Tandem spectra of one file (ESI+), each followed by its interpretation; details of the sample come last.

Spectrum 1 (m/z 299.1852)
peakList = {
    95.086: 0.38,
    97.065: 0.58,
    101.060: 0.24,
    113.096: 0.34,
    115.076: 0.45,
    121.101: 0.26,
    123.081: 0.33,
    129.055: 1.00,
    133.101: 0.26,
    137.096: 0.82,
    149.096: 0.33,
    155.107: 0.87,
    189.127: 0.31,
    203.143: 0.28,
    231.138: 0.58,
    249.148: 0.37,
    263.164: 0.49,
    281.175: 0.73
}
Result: The ion is C16H27O5+. Confidence 1.00. tR 6.5 min.
Assigned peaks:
  95.086 C7H11+
  97.065 C6H9O+
  101.060 C5H9O2+ loss of C11H18O3
  113.096 C7H13O+ loss of C9H14O4
  115.076 C6H11O2+ loss of C10H16O3
  129.055 C6H9O3+ loss of C10H18O2
  149.096 C10H13O+ loss of C6H14O4
  155.107 C9H15O2+ loss of C7H12O3
  189.127 C13H17O+ loss of C3H10O4
  203.143 C14H19O+ loss of C2H8O4
  231.138 C15H19O2+ loss of CH8O3
  249.148 C15H21O3+ loss of CH6O2
  263.164 C16H23O3+ loss of 2 H2O
  281.175 C16H25O4+ loss of H2O

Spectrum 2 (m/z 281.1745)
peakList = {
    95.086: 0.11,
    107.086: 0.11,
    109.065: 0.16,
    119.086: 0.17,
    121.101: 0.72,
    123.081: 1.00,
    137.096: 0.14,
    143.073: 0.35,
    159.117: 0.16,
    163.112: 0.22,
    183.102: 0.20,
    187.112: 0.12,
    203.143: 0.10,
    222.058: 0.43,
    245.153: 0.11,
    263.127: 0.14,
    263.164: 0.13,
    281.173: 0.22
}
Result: The ion is C16H25O4+. Confidence 1.00. tR 6.5 min.
Assigned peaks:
  95.086 C7H11+ loss of C9H14O4
  107.086 C8H11+ loss of C8H14O4
  109.065 C7H9O+ loss of C9H16O3
  119.086 C9H11+ loss of C7H14O4
  159.117 C12H15+ loss of C4H10O4
  163.112 C11H15O+ loss of C5H10O3
  183.102 C10H15O3+ loss of C6H10O
  187.112 C13H15O+ loss of C3H10O3
  203.143 C14H19O+ loss of C2H6O3
  281.173 C16H25O4+ (precursor)

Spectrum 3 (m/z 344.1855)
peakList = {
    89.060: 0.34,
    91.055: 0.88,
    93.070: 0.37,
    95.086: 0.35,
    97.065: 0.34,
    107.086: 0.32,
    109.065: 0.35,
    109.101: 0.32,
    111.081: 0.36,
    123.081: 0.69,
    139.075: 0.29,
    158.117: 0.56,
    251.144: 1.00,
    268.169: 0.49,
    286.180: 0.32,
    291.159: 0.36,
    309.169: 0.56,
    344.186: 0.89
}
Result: The ion is C20H26NO4+. Confidence 0.99. tR 6.5 min.
Assigned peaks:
  91.055 C7H7+
  93.070 C7H9+
  95.086 C7H11+
  97.065 C6H9O+
  107.086 C8H11+
  109.065 C7H9O+
  109.101 C8H13+
  111.081 C7H11O+
  139.075 C8H11O2+
  158.117 C8H16NO2+ loss of C12H10O2
  251.144 C18H19O+ loss of C2H7NO3
  344.186 C20H26NO4+ (precursor)

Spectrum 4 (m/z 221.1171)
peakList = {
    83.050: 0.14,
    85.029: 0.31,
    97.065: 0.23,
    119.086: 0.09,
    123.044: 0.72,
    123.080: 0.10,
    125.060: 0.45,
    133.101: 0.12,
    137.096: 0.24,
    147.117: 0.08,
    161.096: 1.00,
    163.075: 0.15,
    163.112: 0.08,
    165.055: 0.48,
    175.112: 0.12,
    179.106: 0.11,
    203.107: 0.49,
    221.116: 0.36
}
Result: The ion is C13H17O3+. Confidence 1.00. tR 6.5 min.
Assigned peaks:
  83.050 C5H7O+ loss of C8H10O2
  85.029 C4H5O2+ loss of C9H12O
  97.065 C6H9O+ loss of C7H8O2
  119.086 C9H11+ loss of C4H6O3
  123.044 C7H7O2+ loss of C6H10O
  125.060 C7H9O2+ loss of C6H8O
  147.117 C11H15+ loss of C2H2O3
  161.096 C11H13O+ loss of C2H4O2
  163.075 C10H11O2+ loss of C3H6O
  163.112 C11H15O+ loss of C2H2O2
  165.055 C9H9O3+ loss of C4H8
  175.112 C12H15O+ loss of CH2O2
  179.106 C11H15O2+ loss of C2H2O
  203.107 C13H15O2+ loss of H2O
  221.116 C13H17O3+ (precursor)

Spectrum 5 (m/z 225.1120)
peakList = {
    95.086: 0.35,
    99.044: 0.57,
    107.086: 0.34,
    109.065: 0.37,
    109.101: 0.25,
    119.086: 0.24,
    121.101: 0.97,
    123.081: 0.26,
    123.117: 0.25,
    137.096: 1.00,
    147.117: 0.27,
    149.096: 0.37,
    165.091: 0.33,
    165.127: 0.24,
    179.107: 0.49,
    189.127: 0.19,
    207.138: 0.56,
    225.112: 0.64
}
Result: The ion is C12H17O4+. Confidence 1.00. tR 6.6 min.
Assigned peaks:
  95.086 C7H11+ loss of C5H6O4
  99.044 C5H7O2+ loss of C7H10O2
  107.086 C8H11+ loss of C4H6O4
  109.065 C7H9O+ loss of C5H8O3
  109.101 C8H13+ loss of C4H4O4
  119.086 C9H11+ loss of C3H6O4
  123.117 C9H15+ loss of C3H2O4
  147.117 C11H15+ loss of CH2O4
  149.096 C10H13O+ loss of C2H4O3
  165.091 C10H13O2+ loss of C2H4O2
  179.107 C11H15O2+ loss of CH2O2
  225.112 C12H17O4+ (precursor)

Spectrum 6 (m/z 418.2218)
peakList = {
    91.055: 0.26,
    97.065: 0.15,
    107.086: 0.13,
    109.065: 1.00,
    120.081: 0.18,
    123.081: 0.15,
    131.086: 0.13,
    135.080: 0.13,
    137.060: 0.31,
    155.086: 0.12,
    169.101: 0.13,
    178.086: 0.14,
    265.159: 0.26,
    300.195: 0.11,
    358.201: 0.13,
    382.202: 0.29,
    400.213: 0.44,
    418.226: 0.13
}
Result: The ion is C23H32NO6+. Confidence 0.98. tR 6.6 min.
Assigned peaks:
  91.055 C7H7+
  97.065 C6H9O+
  107.086 C8H11+
  109.065 C7H9O+
  120.081 C8H10N+
  131.086 C10H11+
  137.060 C8H9O2+
  155.086 C12H11+
  169.101 C13H13+
  178.086 C10H12NO2+
  265.159 C19H21O+ loss of C4H11NO5
  358.201 C21H28NO4+ loss of C2H4O2
  382.202 C23H28NO4+ loss of 2 H2O
  400.213 C23H30NO5+ loss of H2O
  418.226 C23H32NO6+ (precursor)

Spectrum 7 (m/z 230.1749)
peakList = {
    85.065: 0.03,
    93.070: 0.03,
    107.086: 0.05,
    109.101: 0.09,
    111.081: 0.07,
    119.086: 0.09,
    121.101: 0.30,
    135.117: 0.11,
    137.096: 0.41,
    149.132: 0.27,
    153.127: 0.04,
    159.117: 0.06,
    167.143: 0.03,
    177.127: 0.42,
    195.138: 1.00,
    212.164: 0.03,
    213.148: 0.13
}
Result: Ion C12H24NO3+, likely [M+NH4]+ of C12H20O3; structure open. Class: Lactones. Confidence 0.97. tR 6.6 min.
Assigned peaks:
  107.086 C8H11+ loss of C4H13NO3
  109.101 C8H13+ loss of C4H11NO3
  111.081 C7H11O+ loss of C5H13NO2
  119.086 C9H11+ loss of C3H13NO3
  135.117 C10H15+ loss of C2H9NO3
  149.132 C11H17+ loss of CH7NO3
  153.127 C10H17O+ loss of C2H7NO2
  159.117 C12H15+ loss of H9NO3
  177.127 C12H17O+ loss of 2 H2O + NH3
  195.138 C12H19O2+ loss of H2O + NH3
  213.148 C12H21O3+ loss of NH3

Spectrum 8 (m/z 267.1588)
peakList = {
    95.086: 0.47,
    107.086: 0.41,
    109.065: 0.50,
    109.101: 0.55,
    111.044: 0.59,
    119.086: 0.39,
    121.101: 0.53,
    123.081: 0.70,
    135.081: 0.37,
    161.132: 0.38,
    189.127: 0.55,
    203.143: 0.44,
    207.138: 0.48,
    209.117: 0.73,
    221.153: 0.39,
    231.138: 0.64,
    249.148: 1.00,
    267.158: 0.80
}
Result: The ion is C15H23O4+. Confidence 1.00. tR 6.6 min.
Assigned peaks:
  95.086 C7H11+ loss of C8H12O4
  107.086 C8H11+ loss of C7H12O4
  109.065 C7H9O+ loss of C8H14O3
  109.101 C8H13+ loss of C7H10O4
  111.044 C6H7O2+ loss of C9H16O2
  119.086 C9H11+ loss of C6H12O4
  161.132 C12H17+ loss of C3H6O4
  189.127 C13H17O+ loss of C2H6O3
  203.143 C14H19O+ loss of CH2O2 + H2O
  207.138 C13H19O2+ loss of C2H4O2
  209.117 C12H17O3+ loss of C3H6O
  221.153 C14H21O2+ loss of CH2O2
  231.138 C15H19O2+ loss of 2 H2O
  249.148 C15H21O3+ loss of H2O
  267.158 C15H23O4+ (precursor)
Chance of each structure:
  CC1=COC2OC3(C)CCC4C(C)CCC1C24OO3 as [M+H]+ (0.07)
  Dihydroartemisinin, CC1CCC2C(C)C(O)OC3OC4(C)CCC1C32OO4 as [M+H-H2O]+ (0.06)
  other (0.87)

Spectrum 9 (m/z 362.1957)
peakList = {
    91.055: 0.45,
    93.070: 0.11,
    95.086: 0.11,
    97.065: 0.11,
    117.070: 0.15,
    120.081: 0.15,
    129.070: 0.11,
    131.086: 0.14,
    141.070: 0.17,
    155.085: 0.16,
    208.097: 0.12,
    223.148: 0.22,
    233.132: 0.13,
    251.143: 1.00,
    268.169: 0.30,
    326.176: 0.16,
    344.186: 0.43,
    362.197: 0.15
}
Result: The ion is C20H28NO5+. Confidence 1.00. tR 6.7 min.
Assigned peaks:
  91.055 C7H7+
  93.070 C7H9+
  95.086 C7H11+
  97.065 C6H9O+
  117.070 C9H9+
  120.081 C8H10N+
  129.070 C10H9+
  131.086 C10H11+
  141.070 C11H9+
  155.085 C12H11+
  208.097 C11H14NO3+ loss of C9H14O2
  223.148 C17H19+ loss of C3H9NO5
  233.132 C18H17+ loss of C2H11NO5
  251.143 C18H19O+ loss of C2H9NO4
  326.176 C20H24NO3+ loss of 2 H2O
  344.186 C20H26NO4+ loss of H2O
  362.197 C20H28NO5+ (precursor)

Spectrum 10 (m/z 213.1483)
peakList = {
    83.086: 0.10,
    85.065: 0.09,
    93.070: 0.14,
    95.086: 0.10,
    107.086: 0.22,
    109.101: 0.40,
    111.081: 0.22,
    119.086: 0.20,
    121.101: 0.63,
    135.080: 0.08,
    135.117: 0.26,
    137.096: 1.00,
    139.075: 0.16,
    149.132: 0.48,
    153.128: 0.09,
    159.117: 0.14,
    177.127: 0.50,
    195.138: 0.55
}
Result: The ion is C12H21O3+. Confidence 1.00. tR 6.7 min.
Assigned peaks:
  83.086 C6H11+ loss of C6H10O3
  85.065 C5H9O+ loss of C7H12O2
  93.070 C7H9+ loss of C5H12O3
  95.086 C7H11+ loss of C5H10O3
  107.086 C8H11+ loss of C4H10O3
  109.101 C8H13+ loss of C4H8O3
  111.081 C7H11O+ loss of C5H10O2
  119.086 C9H11+ loss of C3H10O3
  135.117 C10H15+ loss of C2H6O3
  139.075 C8H11O2+ loss of C4H10O
  149.132 C11H17+ loss of CH2O2 + H2O
  153.128 C10H17O+ loss of C2H4O2
  159.117 C12H15+ loss of 3 H2O
  177.127 C12H17O+ loss of 2 H2O
  195.138 C12H19O2+ loss of H2O

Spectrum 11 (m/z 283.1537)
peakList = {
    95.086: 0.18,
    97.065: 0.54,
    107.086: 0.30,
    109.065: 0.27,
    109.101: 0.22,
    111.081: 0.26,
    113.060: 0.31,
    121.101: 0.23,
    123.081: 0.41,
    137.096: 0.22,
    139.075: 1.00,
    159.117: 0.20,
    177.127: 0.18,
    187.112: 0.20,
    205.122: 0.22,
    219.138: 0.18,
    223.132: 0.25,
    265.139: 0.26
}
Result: Ion C15H23O5+, likely [M+H]+ of C15H22O5; structure open. Confidence 0.79. tR 6.7 min.
Assigned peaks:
  95.086 C7H11+ loss of C8H12O5
  97.065 C6H9O+ loss of C9H14O4
  107.086 C8H11+ loss of C7H12O5
  109.065 C7H9O+ loss of C8H14O4
  109.101 C8H13+ loss of C7H10O5
  111.081 C7H11O+ loss of C8H12O4
  113.060 C6H9O2+ loss of C9H14O3
  139.075 C8H11O2+ loss of C7H12O3
  159.117 C12H15+ loss of C3H8O5
  177.127 C12H17O+ loss of C3H6O4
  187.112 C13H15O+ loss of C2H8O4
  205.122 C13H17O2+ loss of C2H6O3
  219.138 C14H19O2+ loss of CH2O2 + H2O
Chance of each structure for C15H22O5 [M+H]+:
  artemisinin, CC1CCC2C(C)C(=O)OC3OC4(C)CCC1C32OO4 (0.36)
  CC1CCC2CC(=O)OC3(C)OC4(C)CCC1C23OO4 (0.11)
  CC1CCC2C(C)C(=O)OC3OC4CC1C32OC4(C)O (0.10)
  other (0.43)

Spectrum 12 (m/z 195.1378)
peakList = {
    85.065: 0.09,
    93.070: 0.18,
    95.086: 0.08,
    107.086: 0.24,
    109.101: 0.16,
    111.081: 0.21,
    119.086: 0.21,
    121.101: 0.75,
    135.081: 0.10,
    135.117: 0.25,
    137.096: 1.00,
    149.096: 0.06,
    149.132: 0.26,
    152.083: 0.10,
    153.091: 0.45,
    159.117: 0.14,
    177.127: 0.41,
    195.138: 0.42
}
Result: The ion is C12H19O2+. Confidence 1.00. Possibly an in-source product of scan 10. tR 6.7 min.
Assigned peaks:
  85.065 C5H9O+ loss of C7H10O
  93.070 C7H9+ loss of C5H10O2
  95.086 C7H11+ loss of C5H8O2
  107.086 C8H11+ loss of C4H8O2
  109.101 C8H13+ loss of C4H6O2
  111.081 C7H11O+ loss of C5H8O
  119.086 C9H11+ loss of C3H8O2
  135.117 C10H15+ loss of C2H4O2
  149.096 C10H13O+ loss of C2H6O
  149.132 C11H17+ loss of CH2O2
  153.091 C9H13O2+ loss of C3H6
  159.117 C12H15+ loss of 2 H2O
  177.127 C12H17O+ loss of H2O
  195.138 C12H19O2+ (precursor)

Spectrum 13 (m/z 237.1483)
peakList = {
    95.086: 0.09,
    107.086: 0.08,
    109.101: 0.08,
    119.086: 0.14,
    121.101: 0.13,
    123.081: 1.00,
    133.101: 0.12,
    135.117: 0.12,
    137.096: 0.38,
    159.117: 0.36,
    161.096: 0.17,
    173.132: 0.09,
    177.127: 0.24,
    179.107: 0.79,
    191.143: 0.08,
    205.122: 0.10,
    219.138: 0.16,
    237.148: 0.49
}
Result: The ion is C14H21O3+. Confidence 1.00. tR 6.7 min.
Assigned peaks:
  95.086 C7H11+ loss of C7H10O3
  107.086 C8H11+ loss of C6H10O3
  109.101 C8H13+ loss of C6H8O3
  119.086 C9H11+ loss of C5H10O3
  135.117 C10H15+ loss of C4H6O3
  159.117 C12H15+ loss of C2H6O3
  161.096 C11H13O+ loss of C3H8O2
  173.132 C13H17+ loss of CH2O2 + H2O
  177.127 C12H17O+ loss of C2H4O2
  179.107 C11H15O2+ loss of C3H6O
  191.143 C13H19O+ loss of CH2O2
  205.122 C13H17O2+ loss of CH4O
  219.138 C14H19O2+ loss of H2O
  237.148 C14H21O3+ (precursor)
Chance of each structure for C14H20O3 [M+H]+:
  CC(=O)C=C(C)C12OOC(C=C1C)CC2(C)C (0.17)
  CC(=O)C=C(C)C12OC1(C)C1OC1CC2(C)C (0.05)
  other (0.78)

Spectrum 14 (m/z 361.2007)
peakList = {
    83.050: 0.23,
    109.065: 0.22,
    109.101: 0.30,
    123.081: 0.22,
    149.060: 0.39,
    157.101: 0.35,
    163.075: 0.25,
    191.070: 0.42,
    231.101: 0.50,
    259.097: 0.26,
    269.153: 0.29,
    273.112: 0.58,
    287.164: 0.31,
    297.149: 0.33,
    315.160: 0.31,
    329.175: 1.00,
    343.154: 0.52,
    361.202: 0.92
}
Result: The ion is C21H29O5+. Confidence 1.00. tR 6.7 min.
Assigned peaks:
  83.050 C5H7O+
  109.065 C7H9O+
  109.101 C8H13+
  149.060 C9H9O2+
  157.101 C12H13+
  163.075 C10H11O2+ loss of C11H18O3
  191.070 C11H11O3+ loss of C10H18O2
  231.101 C14H15O3+ loss of C7H14O2
  259.097 C15H15O4+ loss of C6H14O
  273.112 C16H17O4+ loss of C5H12O
  297.149 C19H21O3+ loss of C2H8O2
  315.160 C19H23O4+ loss of C2H6O
  329.175 C20H25O4+ loss of CH4O
  361.202 C21H29O5+ (precursor)

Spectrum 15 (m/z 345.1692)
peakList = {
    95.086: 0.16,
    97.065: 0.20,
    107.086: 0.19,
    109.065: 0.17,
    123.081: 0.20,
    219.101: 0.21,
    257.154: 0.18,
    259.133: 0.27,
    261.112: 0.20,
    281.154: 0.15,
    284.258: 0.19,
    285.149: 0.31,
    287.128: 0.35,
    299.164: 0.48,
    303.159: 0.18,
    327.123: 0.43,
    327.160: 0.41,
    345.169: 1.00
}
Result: The ion is C20H25O5+. Confidence 0.99. tR 7.0 min.
Assigned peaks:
  95.086 C7H11+
  97.065 C6H9O+
  107.086 C8H11+
  109.065 C7H9O+
  219.101 C13H15O3+ loss of C7H10O2
  257.154 C17H21O2+ loss of C3H4O3
  259.133 C16H19O3+ loss of C4H6O2
  261.112 C15H17O4+ loss of C5H8O
  281.154 C19H21O2+ loss of CH2O2 + H2O
  285.149 C18H21O3+ loss of C2H4O2
  287.128 C17H19O4+ loss of C3H6O
  299.164 C19H23O3+ loss of CH2O2
  327.160 C20H23O4+ loss of H2O
  345.169 C20H25O5+ (precursor)

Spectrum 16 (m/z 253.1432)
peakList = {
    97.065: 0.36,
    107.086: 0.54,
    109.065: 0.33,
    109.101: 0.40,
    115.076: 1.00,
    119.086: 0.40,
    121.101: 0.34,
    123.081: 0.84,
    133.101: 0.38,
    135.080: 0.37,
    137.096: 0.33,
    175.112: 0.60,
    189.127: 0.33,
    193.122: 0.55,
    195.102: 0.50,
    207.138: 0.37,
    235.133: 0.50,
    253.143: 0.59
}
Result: Level 3: related to the [M+H-H2O]+ ion of artemisinin, CC1CCC2C(C)C(=O)OC3OC4(C)CCC1C32OO4, with -C (-12.0000 Da). That gives C14H21O4+. The scaffold is a hypothesis. tR 7.0 min.
Assigned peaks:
  97.065 C6H9O+ loss of C8H12O3
  107.086 C8H11+ loss of C6H10O4
  109.065 C7H9O+ loss of C7H12O3
  109.101 C8H13+ loss of C6H8O4
  119.086 C9H11+ loss of C5H10O4
  175.112 C12H15O+ loss of C2H6O3
  189.127 C13H17O+ loss of CH2O2 + H2O
  193.122 C12H17O2+ loss of C2H4O2
  195.102 C11H15O3+ loss of C3H6O
  207.138 C13H19O2+ loss of CH2O2
  235.133 C14H19O3+ loss of H2O
  253.143 C14H21O4+ (precursor)

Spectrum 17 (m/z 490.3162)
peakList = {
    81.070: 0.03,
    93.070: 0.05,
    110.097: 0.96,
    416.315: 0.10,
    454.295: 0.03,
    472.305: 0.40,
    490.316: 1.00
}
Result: The ion is C28H44NO6+. Confidence 1.00. tR 7.0 min.
Assigned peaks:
  93.070 C7H9+
  110.097 C7H12N+
  490.316 C28H44NO6+ (precursor)
Chance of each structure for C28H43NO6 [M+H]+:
  Borrelidin, CC1CC(C)CC(C)C(O)C(C#N)=CC=CCC(C2CCCC2C(=O)O)OC(=O)CC(O)C(C)C1 (0.14)
  other (0.86)

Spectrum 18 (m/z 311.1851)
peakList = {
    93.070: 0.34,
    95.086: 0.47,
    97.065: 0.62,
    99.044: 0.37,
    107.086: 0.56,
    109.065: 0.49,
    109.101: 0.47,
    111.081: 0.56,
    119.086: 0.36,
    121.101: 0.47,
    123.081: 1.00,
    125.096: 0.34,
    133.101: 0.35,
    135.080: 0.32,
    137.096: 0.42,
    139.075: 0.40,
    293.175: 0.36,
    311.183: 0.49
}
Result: The ion is C17H27O5+. Confidence 0.93. tR 7.0 min.
Assigned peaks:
  93.070 C7H9+
  95.086 C7H11+
  97.065 C6H9O+
  99.044 C5H7O2+
  107.086 C8H11+
  109.065 C7H9O+
  109.101 C8H13+
  111.081 C7H11O+
  119.086 C9H11+ loss of C8H16O5
  125.096 C8H13O+ loss of C9H14O4
  139.075 C8H11O2+ loss of C9H16O3
  311.183 C17H27O5+ (precursor)

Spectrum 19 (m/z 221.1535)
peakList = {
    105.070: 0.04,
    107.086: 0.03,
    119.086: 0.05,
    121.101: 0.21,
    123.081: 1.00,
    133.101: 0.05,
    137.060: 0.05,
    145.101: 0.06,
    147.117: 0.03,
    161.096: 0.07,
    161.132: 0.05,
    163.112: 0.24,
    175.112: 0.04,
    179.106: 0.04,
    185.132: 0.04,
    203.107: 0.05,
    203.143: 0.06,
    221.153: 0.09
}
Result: The ion is C14H21O2+. Confidence 1.00. tR 7.1 min.
Assigned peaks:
  105.070 C8H9+ loss of C6H12O2
  119.086 C9H11+ loss of C5H10O2
  137.060 C8H9O2+ loss of C6H12
  161.096 C11H13O+ loss of C3H8O
  161.132 C12H17+ loss of C2H4O2
  163.112 C11H15O+ loss of C3H6O
  175.112 C12H15O+ loss of C2H6O
  203.143 C14H19O+ loss of H2O
  221.153 C14H21O2+ (precursor)

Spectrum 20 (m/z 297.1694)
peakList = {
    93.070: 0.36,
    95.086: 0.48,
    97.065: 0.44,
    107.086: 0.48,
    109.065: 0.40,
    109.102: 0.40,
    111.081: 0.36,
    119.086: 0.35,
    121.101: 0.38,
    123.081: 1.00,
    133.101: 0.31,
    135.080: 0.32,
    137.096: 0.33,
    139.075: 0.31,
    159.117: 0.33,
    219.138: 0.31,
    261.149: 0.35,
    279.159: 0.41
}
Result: The ion is C16H25O5+. Confidence 0.97. tR 7.1 min.
Assigned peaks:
  93.070 C7H9+
  95.086 C7H11+
  97.065 C6H9O+
  107.086 C8H11+ loss of C8H14O5
  109.065 C7H9O+ loss of C9H16O4
  109.102 C8H13+ loss of C8H12O5
  111.081 C7H11O+ loss of C9H14O4
  119.086 C9H11+ loss of C7H14O5
  139.075 C8H11O2+ loss of C8H14O3
  159.117 C12H15+ loss of C4H10O5
  219.138 C14H19O2+ loss of C2H6O3
  261.149 C16H21O3+ loss of 2 H2O
  279.159 C16H23O4+ loss of H2O

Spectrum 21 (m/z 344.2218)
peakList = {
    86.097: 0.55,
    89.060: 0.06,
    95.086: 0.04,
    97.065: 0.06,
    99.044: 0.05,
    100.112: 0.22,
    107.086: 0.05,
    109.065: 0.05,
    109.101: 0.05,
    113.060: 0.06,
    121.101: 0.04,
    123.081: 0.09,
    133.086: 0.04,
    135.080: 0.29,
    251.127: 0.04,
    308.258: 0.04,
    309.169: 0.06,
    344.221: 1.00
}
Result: No confident match or formula. tR 7.1 min.

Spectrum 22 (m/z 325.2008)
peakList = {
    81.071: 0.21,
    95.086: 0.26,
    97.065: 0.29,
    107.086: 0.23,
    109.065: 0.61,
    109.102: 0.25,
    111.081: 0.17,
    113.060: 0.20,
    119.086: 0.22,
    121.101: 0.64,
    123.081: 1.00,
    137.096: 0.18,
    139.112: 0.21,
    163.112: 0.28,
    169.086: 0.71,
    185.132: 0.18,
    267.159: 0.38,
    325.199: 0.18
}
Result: The ion is C18H29O5+. Confidence 0.99. tR 7.2 min.
Assigned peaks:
  81.071 C6H9+
  95.086 C7H11+
  97.065 C6H9O+
  107.086 C8H11+
  109.065 C7H9O+
  109.102 C8H13+
  111.081 C7H11O+
  113.060 C6H9O2+
  119.086 C9H11+
  139.112 C9H15O+ loss of C9H14O4
  163.112 C11H15O+ loss of C7H14O4
  169.086 C9H13O3+ loss of C9H16O2
  325.199 C18H29O5+ (precursor)

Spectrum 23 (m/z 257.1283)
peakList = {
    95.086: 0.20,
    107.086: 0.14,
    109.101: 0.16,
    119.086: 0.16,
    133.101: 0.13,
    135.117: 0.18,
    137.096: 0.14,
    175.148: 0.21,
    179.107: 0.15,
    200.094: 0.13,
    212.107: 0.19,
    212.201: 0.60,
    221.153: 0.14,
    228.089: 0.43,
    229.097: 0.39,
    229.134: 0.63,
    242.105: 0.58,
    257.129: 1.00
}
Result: The ion is C15H17N2O2+. Confidence 1.00. tR 7.2 min.
Assigned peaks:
  95.086 C7H11+ loss of C8H6N2O2
  107.086 C8H11+ loss of C7H6N2O2
  109.101 C8H13+ loss of C7H4N2O2
  119.086 C9H11+ loss of C6H6N2O2
  179.107 C11H15O2+ loss of C4H2N2
  212.107 C14H14NO+ loss of CH3NO
  229.097 C13H13N2O2+ loss of C2H4
  229.134 C14H17N2O+ loss of CO
  242.105 C14H14N2O2+•
  257.129 C15H17N2O2+ (precursor)

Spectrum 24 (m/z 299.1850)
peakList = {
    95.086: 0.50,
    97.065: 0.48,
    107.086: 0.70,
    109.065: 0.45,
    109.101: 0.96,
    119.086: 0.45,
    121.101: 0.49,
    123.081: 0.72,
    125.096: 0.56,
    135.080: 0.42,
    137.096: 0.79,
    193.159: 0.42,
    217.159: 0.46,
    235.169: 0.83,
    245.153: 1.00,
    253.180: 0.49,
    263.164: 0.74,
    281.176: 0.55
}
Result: The ion is C16H27O5+. Confidence 0.99. tR 7.2 min.
Assigned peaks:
  95.086 C7H11+
  97.065 C6H9O+
  107.086 C8H11+ loss of C8H16O5
  109.065 C7H9O+ loss of C9H18O4
  109.101 C8H13+ loss of C8H14O5
  119.086 C9H11+ loss of C7H16O5
  125.096 C8H13O+ loss of C8H14O4
  193.159 C13H21O+ loss of C3H6O4
  217.159 C15H21O+ loss of CH6O4
  235.169 C15H23O2+ loss of CH2O2 + H2O
  245.153 C16H21O2+ loss of 3 H2O
  253.180 C15H25O3+ loss of CH2O2
  263.164 C16H23O3+ loss of 2 H2O
  281.176 C16H25O4+ loss of H2O

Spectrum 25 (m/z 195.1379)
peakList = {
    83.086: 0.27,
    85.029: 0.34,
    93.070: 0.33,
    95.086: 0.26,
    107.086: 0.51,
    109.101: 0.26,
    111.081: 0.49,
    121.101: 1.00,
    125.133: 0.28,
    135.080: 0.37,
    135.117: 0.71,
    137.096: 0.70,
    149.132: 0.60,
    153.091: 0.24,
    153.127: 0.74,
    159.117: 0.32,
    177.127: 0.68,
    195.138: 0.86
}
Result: The ion is C12H19O2+. Confidence 1.00. tR 7.3 min.
Assigned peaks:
  83.086 C6H11+ loss of C6H8O2
  85.029 C4H5O2+ loss of C8H14
  93.070 C7H9+ loss of C5H10O2
  95.086 C7H11+ loss of C5H8O2
  107.086 C8H11+ loss of C4H8O2
  109.101 C8H13+ loss of C4H6O2
  111.081 C7H11O+ loss of C5H8O
  125.133 C9H17+ loss of C3H2O2
  135.117 C10H15+ loss of C2H4O2
  149.132 C11H17+ loss of CH2O2
  153.091 C9H13O2+ loss of C3H6
  153.127 C10H17O+ loss of C2H2O
  159.117 C12H15+ loss of 2 H2O
  177.127 C12H17O+ loss of H2O
  195.138 C12H19O2+ (precursor)

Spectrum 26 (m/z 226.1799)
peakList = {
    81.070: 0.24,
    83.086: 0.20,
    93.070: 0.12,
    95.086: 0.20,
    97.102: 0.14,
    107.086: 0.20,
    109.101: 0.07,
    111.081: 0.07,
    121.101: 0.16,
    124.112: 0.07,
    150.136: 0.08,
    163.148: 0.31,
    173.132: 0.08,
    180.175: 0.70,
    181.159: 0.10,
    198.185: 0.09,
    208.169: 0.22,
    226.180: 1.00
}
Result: The ion is C13H24NO2+. Confidence 0.99. tR 7.3 min.
Assigned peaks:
  81.070 C6H9+ loss of C7H15NO2
  83.086 C6H11+ loss of C7H13NO2
  93.070 C7H9+ loss of C6H15NO2
  95.086 C7H11+ loss of C6H13NO2
  97.102 C7H13+ loss of C6H11NO2
  107.086 C8H11+ loss of C5H13NO2
  109.101 C8H13+ loss of C5H11NO2
  111.081 C7H11O+ loss of C6H13NO
  124.112 C8H14N+ loss of C5H10O2
  163.148 C12H19+ loss of CH5NO2
  173.132 C13H17+ loss of 2 H2O + NH3
  180.175 C12H22N+ loss of CH2O2
  181.159 C12H21O+ loss of CH3NO
  198.185 C12H24NO+ loss of CO
  208.169 C13H22NO+ loss of H2O
  226.180 C13H24NO2+ (precursor)

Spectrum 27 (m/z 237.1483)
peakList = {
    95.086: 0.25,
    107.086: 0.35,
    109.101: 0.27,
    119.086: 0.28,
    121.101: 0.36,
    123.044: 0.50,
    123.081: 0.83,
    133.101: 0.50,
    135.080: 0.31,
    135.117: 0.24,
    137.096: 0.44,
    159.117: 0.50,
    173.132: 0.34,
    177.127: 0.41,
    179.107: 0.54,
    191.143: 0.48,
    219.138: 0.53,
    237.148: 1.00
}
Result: The ion is C14H21O3+. Confidence 1.00. tR 7.4 min.
Assigned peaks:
  95.086 C7H11+ loss of C7H10O3
  107.086 C8H11+ loss of C6H10O3
  109.101 C8H13+ loss of C6H8O3
  119.086 C9H11+ loss of C5H10O3
  123.044 C7H7O2+ loss of C7H14O
  135.117 C10H15+ loss of C4H6O3
  159.117 C12H15+ loss of C2H6O3
  173.132 C13H17+ loss of CH2O2 + H2O
  177.127 C12H17O+ loss of C2H4O2
  179.107 C11H15O2+ loss of C3H6O
  191.143 C13H19O+ loss of CH2O2
  219.138 C14H19O2+ loss of H2O
  237.148 C14H21O3+ (precursor)
Chance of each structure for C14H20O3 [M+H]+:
  CC(=O)C=C(C)C12OOC(C=C1C)CC2(C)C (0.19)
  other (0.81)

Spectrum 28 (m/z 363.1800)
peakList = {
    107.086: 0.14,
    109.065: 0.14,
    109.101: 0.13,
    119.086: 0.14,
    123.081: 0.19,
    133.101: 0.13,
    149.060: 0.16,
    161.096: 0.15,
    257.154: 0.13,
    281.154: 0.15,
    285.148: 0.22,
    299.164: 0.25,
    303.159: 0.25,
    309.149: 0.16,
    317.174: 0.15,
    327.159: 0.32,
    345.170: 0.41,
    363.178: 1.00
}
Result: Unassigned. tR 7.4 min.

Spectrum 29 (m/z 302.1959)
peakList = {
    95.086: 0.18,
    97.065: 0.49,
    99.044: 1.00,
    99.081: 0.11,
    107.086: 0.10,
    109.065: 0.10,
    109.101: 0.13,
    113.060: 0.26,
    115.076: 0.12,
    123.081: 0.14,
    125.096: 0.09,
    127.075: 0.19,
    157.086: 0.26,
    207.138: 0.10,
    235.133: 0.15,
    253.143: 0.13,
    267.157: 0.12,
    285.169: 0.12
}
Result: The ion is C15H28NO5+. Confidence 0.98. tR 7.4 min.
Assigned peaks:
  95.086 C7H11+
  97.065 C6H9O+
  99.044 C5H7O2+
  99.081 C6H11O+
  107.086 C8H11+ loss of C7H17NO5
  109.065 C7H9O+ loss of C8H19NO4
  109.101 C8H13+ loss of C7H15NO5
  113.060 C6H9O2+ loss of C9H19NO3
  115.076 C6H11O2+ loss of C9H17NO3
  125.096 C8H13O+ loss of C7H15NO4
  127.075 C7H11O2+ loss of C8H17NO3
  157.086 C8H13O3+ loss of C7H15NO2
  207.138 C13H19O2+ loss of C2H9NO3
  235.133 C14H19O3+ loss of CH9NO2
  253.143 C14H21O4+ loss of CH7NO

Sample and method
Source given for the study: environmental samples
MS platform: Q Exactive
Extract: PPL solid-phase extraction
Material: seawater dissolved organic matter
Data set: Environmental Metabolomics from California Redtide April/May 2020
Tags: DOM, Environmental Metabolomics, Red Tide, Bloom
